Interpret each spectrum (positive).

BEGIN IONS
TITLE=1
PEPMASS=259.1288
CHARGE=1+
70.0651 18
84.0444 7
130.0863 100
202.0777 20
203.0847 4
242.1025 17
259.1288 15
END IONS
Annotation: Ion C11H19N2O5+, likely [M+H]+ of C11H18N2O5; structure open. Class: Carboxylic acids and derivatives. Estimated probability 0.99. RT = 107 s.
Ranked candidates for C11H18N2O5 [M+H]+: COC(=O)C1CCCN1C(=O)CCC(N)C(=O)O (in silico) (0.14); not listed (0.86)
Assigned peaks: 70.0651 C4H8N+; 84.0444 C4H6NO+; 130.0863 C6H12NO2+; 242.1025 C11H16NO5+ (NH3 lost); 259.1288 precursor

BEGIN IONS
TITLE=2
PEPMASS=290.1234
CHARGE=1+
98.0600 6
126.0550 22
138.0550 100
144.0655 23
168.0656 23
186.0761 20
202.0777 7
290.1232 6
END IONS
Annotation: Composition C12H20NO7+; not identified further. Class: Organooxygen compounds. Estimated probability 1.00. RT = 150 s.
Assigned peaks: 98.0600 C5H8NO+; 126.0550 C6H8NO2+; 138.0550 C7H8NO2+; 144.0655 C6H10NO3+; 168.0656 C8H10NO3+; 186.0761 C8H12NO4+; 290.1232 precursor

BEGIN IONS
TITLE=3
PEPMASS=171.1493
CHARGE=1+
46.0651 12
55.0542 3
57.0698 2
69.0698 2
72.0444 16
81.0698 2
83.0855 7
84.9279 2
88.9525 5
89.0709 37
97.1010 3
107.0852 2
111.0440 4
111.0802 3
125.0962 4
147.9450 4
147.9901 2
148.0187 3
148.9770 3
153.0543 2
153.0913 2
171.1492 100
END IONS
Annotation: Ion C9H19N2O+, likely [M+H]+ of C9H18N2O; structure open. Estimated probability 0.98. RT = 80 s.
Ranked candidates for C9H18N2O [M+H]+: 3-Cyclohexyl-1,1-dimethylurea, CN(C)C(=O)NC1CCCCC1 (0.45); not listed (0.55)
Assigned peaks: 46.0651 C2H8N+; 55.0542 C4H7+; 57.0698 C4H9+; 69.0698 C5H9+; 72.0444 C3H6NO+ (C6H13N lost); 81.0698 C6H9+ (C3H10N2O lost); 83.0855 C6H11+ (C3H8N2O lost); 89.0709 C3H9N2O+ (C6H10 lost); 97.1010 C7H13+ (C2H6N2O lost); 107.0852 C8H11+ (CH8N2O lost); 111.0802 C7H11O+ (C2H8N2 lost); 125.0962 C8H13O+ (CH6N2 lost); 171.1492 precursor

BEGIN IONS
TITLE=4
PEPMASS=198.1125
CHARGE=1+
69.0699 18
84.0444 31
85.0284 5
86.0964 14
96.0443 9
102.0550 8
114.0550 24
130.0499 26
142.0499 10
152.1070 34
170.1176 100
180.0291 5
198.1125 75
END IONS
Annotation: Composition C10H16NO3+; not identified further. Class: Carboxylic acids and derivatives. Estimated probability 1.00. RT = 152 s.
Assigned peaks: 69.0699 C5H9+; 84.0444 C4H6NO+; 85.0284 C4H5O2+; 86.0964 C5H12N+; 96.0443 C5H6NO+; 102.0550 C4H8NO2+ (C6H8O lost); 114.0550 C5H8NO2+ (C5H8O lost); 130.0499 C5H8NO3+ (C5H8 lost); 142.0499 C6H8NO3+ (C4H8 lost); 152.1070 C9H14NO+ (CH2O2 lost); 170.1176 C9H16NO2+ (CO lost); 198.1125 precursor

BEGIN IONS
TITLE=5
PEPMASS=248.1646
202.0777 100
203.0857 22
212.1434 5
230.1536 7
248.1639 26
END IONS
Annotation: Unknown. RT = 150 s

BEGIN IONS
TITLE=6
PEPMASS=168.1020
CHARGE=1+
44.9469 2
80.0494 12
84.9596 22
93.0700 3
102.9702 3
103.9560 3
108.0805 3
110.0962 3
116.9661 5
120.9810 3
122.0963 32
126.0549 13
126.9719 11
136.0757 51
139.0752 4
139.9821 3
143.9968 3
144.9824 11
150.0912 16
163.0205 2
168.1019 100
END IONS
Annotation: Composition C9H14NO2+; not identified further. Possibly formed in the source. Estimated probability 0.99. RT = 111 s.
Assigned peaks: 80.0494 C5H6N+ (C4H8O2 lost); 93.0700 C7H9+ (C2H5NO2 lost); 108.0805 C7H10N+ (C2H4O2 lost); 110.0962 C7H12N+ (C2H2O2 lost); 122.0963 C8H12N+ (CH2O2 lost); 126.0549 C6H8NO2+ (C3H6 lost); 136.0757 C8H10NO+ (CH4O lost); 139.0752 C8H11O2+ (CH3N lost); 150.0912 C9H12NO+ (H2O lost); 168.1019 precursor

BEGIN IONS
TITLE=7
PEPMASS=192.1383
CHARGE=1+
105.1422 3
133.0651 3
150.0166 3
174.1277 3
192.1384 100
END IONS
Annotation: Ion C12H18NO+, likely [M+H]+ of C12H17NO; structure open. Estimated probability 0.93. RT = 150 s.
Ranked candidates for C12H17NO [M+H]+: Pentedrone, CCCC(NC)C(=O)c1ccccc1 (0.23); not listed (0.77)
Assigned peaks: 133.0651 C9H9O+ (C3H9N lost); 174.1277 C12H16N+ (H2O lost); 192.1384 precursor

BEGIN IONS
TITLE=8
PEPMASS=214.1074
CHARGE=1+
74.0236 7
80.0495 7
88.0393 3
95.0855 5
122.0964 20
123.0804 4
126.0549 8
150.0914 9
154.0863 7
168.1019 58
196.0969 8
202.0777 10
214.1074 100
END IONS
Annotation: [M+H]+, C10H15NO4, C=C(C)C1CNC(C(=O)O)C1CC(=O)O, kainic acid [level 2]. Class: Carboxylic acids and derivatives. RT = 111 s.
Assigned peaks: 74.0236 C2H4NO2+; 80.0495 C5H6N+; 88.0393 C3H6NO2+; 95.0855 C7H11+; 122.0964 C8H12N+ (C2H4O4 lost); 123.0804 C8H11O+ (C2H5NO3 lost); 126.0549 C6H8NO2+ (C4H8O2 lost); 150.0914 C9H12NO+ (CH2O2 + H2O lost); 154.0863 C8H12NO2+ (C2H4O2 lost); 168.1019 C9H14NO2+ (CH2O2 lost); 196.0969 C10H14NO3+ (H2O lost); 214.1074 precursor

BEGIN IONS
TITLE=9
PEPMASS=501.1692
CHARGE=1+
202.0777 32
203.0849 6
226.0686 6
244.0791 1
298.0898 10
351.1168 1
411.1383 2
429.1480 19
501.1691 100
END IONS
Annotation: Composition C19H30N2NaO12+; not identified further. Another ion of the same compound would help confirm this. Estimated probability 0.98. RT = 99 s.
Assigned peaks: 226.0686 C8H13NNaO5+; 244.0791 C8H15NNaO6+; 298.0898 C11H17NNaO7+; 351.1168 C14H20N2NaO7+; 411.1383 C16H24N2NaO9+ (C3H6O3 lost); 429.1480 C16H26N2NaO10+ (C3H4O2 lost); 501.1691 precursor

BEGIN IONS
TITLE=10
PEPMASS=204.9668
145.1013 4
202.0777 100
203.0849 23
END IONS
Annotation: Not annotated. RT = 78 s

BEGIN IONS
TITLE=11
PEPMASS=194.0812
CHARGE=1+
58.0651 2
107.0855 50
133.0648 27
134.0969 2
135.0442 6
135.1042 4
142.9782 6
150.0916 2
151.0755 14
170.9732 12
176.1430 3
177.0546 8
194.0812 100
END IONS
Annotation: Composition C10H12NO3+; not identified further. Estimated probability 1.00. RT = 153 s.
Assigned peaks: 58.0651 C3H8N+; 107.0855 C8H11+ (C2HNO3 lost); 133.0648 C9H9O+ (CH3NO2 lost); 135.0442 C8H7O2+ (C2H5NO lost); 150.0916 C9H12NO+ (CO2 lost); 151.0755 C9H11O2+ (HNCO lost); 177.0546 C10H9O3+ (NH3 lost); 194.0812 precursor

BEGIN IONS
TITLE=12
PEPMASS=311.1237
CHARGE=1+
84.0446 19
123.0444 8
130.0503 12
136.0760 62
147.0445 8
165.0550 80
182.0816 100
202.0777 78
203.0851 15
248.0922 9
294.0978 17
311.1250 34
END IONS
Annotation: Glutamyltyrosine, C14H18N2O6, [M+H]+, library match (level 2). SMILES NC(CCC(O)=NC(Cc1ccc(O)cc1)C(=O)O)C(=O)O. RT = 112 s.
Assigned peaks: 84.0446 C4H6NO+; 123.0444 C7H7O2+; 130.0503 C5H8NO3+; 136.0760 C8H10NO+ tyrosine immonium; 147.0445 C9H7O2+; 165.0550 C9H9O3+; 182.0816 C9H12NO3+; 248.0922 C13H14NO4+ (CH5NO2 lost); 294.0978 C14H16NO6+ (NH3 lost); 311.1250 precursor

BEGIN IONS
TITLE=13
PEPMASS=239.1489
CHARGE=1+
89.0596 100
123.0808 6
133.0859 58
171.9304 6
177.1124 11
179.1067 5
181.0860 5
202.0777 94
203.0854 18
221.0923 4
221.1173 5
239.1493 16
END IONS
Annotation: Ion C10H23O6+, likely [M+H]+ of C10H22O6; structure open. Estimated probability 0.94. RT = 139 s.
Ranked candidates for C10H22O6 [M+H]+: pentaethylene glycol, OCCOCCOCCOCCOCCO (0.38); not listed (0.62)
Assigned peaks: 89.0596 C4H9O2+; 123.0808 C8H11O+; 133.0859 C6H13O3+; 177.1124 C8H17O4+ (C2H6O2 lost); 239.1493 precursor

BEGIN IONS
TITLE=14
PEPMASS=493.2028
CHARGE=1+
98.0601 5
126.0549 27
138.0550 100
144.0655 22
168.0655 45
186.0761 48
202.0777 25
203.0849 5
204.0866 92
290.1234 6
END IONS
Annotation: Ion C20H33N2O12+, likely [M+H]+ of C20H32N2O12; structure open. Class: Organooxygen compounds. Estimated probability 0.93. RT = 141 s.
Assigned peaks: 98.0601 C5H8NO+; 126.0549 C6H8NO2+; 138.0550 C7H8NO2+; 144.0655 C6H10NO3+; 168.0655 C8H10NO3+; 186.0761 C8H12NO4+; 204.0866 C8H14NO5+; 290.1234 C12H20NO7+

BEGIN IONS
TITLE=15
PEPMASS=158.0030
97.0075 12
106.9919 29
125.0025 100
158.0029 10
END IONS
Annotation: Unknown. RT = 97 s

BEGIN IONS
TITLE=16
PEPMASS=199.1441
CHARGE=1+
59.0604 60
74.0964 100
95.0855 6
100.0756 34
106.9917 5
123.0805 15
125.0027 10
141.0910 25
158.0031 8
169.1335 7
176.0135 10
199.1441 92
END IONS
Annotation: Composition C10H19N2O2+; not identified further. Estimated probability 0.96. RT = 154 s.
Assigned peaks: 59.0604 C2H7N2+; 74.0964 C4H12N+; 95.0855 C7H11+; 100.0756 C5H10NO+ (C5H9NO lost); 123.0805 C8H11O+ (C2H8N2O lost); 141.0910 C8H13O2+ (C2H6N2 lost); 169.1335 C9H17N2O+ (CH2O lost); 199.1441 precursor

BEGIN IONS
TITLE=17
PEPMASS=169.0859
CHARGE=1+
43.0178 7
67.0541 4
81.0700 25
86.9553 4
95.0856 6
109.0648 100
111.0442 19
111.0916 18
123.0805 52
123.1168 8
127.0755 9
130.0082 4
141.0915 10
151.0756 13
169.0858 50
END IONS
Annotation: Ion C9H13O3+, likely [M+H]+ of C9H12O3; structure open. Estimated probability 0.82. RT = 112 s.
Ranked candidates for C9H12O3 [M+H]+: 3-methyl-2-(3-oxobutyl)-2H-furan-5-one, CC(=O)CCC1OC(=O)C=C1C (0.27); 3,5-dimethyl-5-(2-oxopropyl)furan-2-one, CC(=O)CC1(C)C=C(C)C(=O)O1 (0.14); CC(=O)CCC1=C(C)COC1=O (in silico) (0.05); not listed (0.54)
Assigned peaks: 43.0178 C2H3O+; 67.0541 C5H7+; 81.0700 C6H9+ (C3H4O3 lost); 95.0856 C7H11+ (C2H2O3 lost); 109.0648 C7H9O+ (C2H4O2 lost); 111.0442 C6H7O2+ (C3H6O lost); 123.0805 C8H11O+ (CH2O2 lost); 127.0755 C7H11O2+ (C2H2O lost); 141.0915 C8H13O2+ (CO lost); 151.0756 C9H11O2+ (H2O lost); 169.0858 precursor

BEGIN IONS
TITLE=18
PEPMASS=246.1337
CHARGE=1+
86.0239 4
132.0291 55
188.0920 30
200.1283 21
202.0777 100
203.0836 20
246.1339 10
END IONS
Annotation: Not annotated. RT = 122 s

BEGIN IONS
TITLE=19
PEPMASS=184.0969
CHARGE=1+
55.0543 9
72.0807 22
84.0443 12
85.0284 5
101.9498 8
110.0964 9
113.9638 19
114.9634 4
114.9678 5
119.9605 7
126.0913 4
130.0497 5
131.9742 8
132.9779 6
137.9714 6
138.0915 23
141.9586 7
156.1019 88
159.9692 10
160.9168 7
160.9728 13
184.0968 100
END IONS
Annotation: Composition C9H14NO3+; not identified further. Class: Carboxylic acids and derivatives. Possibly formed in the source. Estimated probability 1.00. RT = 97 s.
Assigned peaks: 55.0543 C4H7+; 72.0807 C4H10N+; 84.0443 C4H6NO+; 85.0284 C4H5O2+ (C5H9NO lost); 110.0964 C7H12N+ (C2H2O3 lost); 126.0913 C7H12NO+ (C2H2O2 lost); 130.0497 C5H8NO3+ (C4H6 lost); 138.0915 C8H12NO+ (CH2O2 lost); 156.1019 C8H14NO2+ (CO lost); 184.0968 precursor

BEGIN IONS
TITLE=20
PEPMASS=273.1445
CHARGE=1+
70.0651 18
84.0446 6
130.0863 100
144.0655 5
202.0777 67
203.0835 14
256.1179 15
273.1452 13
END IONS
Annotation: Ion C12H21N2O5+, likely [M+H]+ of C12H20N2O5; structure open. Class: Carboxylic acids and derivatives. Estimated probability 0.97. RT = 147 s.
Ranked candidates for C12H20N2O5 [M+H]+: COC(=O)C(N)CCC(=O)N1CCCC1C(=O)OC (in silico) (0.10); not listed (0.90)
Assigned peaks: 70.0651 C4H8N+; 84.0446 C4H6NO+; 130.0863 C6H12NO2+; 144.0655 C6H10NO3+; 256.1179 C12H18NO5+ (NH3 lost); 273.1452 precursor

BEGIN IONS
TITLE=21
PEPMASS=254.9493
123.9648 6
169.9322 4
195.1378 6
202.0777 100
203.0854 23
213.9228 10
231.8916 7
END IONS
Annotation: No confident match or formula. RT = 107 s

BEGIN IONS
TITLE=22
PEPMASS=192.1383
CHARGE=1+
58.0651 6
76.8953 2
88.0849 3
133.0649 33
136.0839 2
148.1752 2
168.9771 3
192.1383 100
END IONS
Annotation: Ion C12H18NO+, likely [M+H]+ of C12H17NO; structure open. Estimated probability 0.95. RT = 108 s.
Assigned peaks: 58.0651 C3H8N+; 133.0649 C9H9O+ (C3H9N lost); 192.1383 precursor

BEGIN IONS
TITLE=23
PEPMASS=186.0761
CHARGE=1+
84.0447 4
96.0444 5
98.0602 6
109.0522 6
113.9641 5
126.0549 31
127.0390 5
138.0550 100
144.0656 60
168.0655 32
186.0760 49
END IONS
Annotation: Composition C8H12NO4+; not identified further. Class: Organooxygen compounds. Estimated probability 1.00. RT = 98 s.
Assigned peaks: 84.0447 C4H6NO+; 96.0444 C5H6NO+ (C3H6O3 lost); 98.0602 C5H8NO+ (C3H4O3 lost); 126.0549 C6H8NO2+ (C2H4O2 lost); 127.0390 C6H7O3+ (C2H5NO lost); 138.0550 C7H8NO2+ (CH4O2 lost); 144.0656 C6H10NO3+ (C2H2O lost); 168.0655 C8H10NO3+ (H2O lost); 186.0760 precursor

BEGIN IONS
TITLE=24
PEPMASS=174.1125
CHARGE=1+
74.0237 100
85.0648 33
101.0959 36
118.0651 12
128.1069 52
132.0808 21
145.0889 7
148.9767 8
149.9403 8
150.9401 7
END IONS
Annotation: Ion C8H16NO3+, likely [M+H]+ of C8H15NO3; structure open. Class: Carboxylic acids and derivatives. Estimated probability 0.93. RT = 127 s.
Ranked candidates for C8H15NO3 [M+H]+: 2-amino-4-oxooctanoic acid, CCCCC(=O)CC(N)C(=O)O (0.24); CC(C)CC(=O)CC(N)C(=O)O (in silico) (0.06); not listed (0.70)
Assigned peaks: 74.0237 C2H4NO2+; 85.0648 C5H9O+ (C3H7NO2 lost); 101.0959 C6H13O+ (C2H3NO2 lost); 128.1069 C7H14NO+ (CH2O2 lost)

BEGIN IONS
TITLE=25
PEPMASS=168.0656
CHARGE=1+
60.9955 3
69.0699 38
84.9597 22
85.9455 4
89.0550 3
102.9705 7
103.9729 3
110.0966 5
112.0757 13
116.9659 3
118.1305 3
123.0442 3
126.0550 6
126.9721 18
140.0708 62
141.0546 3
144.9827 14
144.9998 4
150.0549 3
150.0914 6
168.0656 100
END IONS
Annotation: Ion C8H10NO3+, likely [M+H]+ of C8H9NO3; structure open. Estimated probability 0.93. RT = 132 s.
Assigned peaks: 69.0699 C5H9+ (C3HNO3 lost); 112.0757 C6H10NO+ (C2O2 lost); 123.0442 C7H7O2+ (CH3NO lost); 126.0550 C6H8NO2+ (C2H2O lost); 140.0708 C7H10NO2+ (CO lost); 141.0546 C7H9O3+ (HCN lost); 150.0549 C8H8NO2+ (H2O lost); 168.0656 precursor

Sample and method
Listed for the study as a whole: Synechococcus, environmental samples
Acquired on: Orbitrap Exploris 480
Material: algal extract only
Method: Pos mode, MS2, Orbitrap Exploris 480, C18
Project: DOM Interlab Ring Trial LCMS - Lab 26
MassIVE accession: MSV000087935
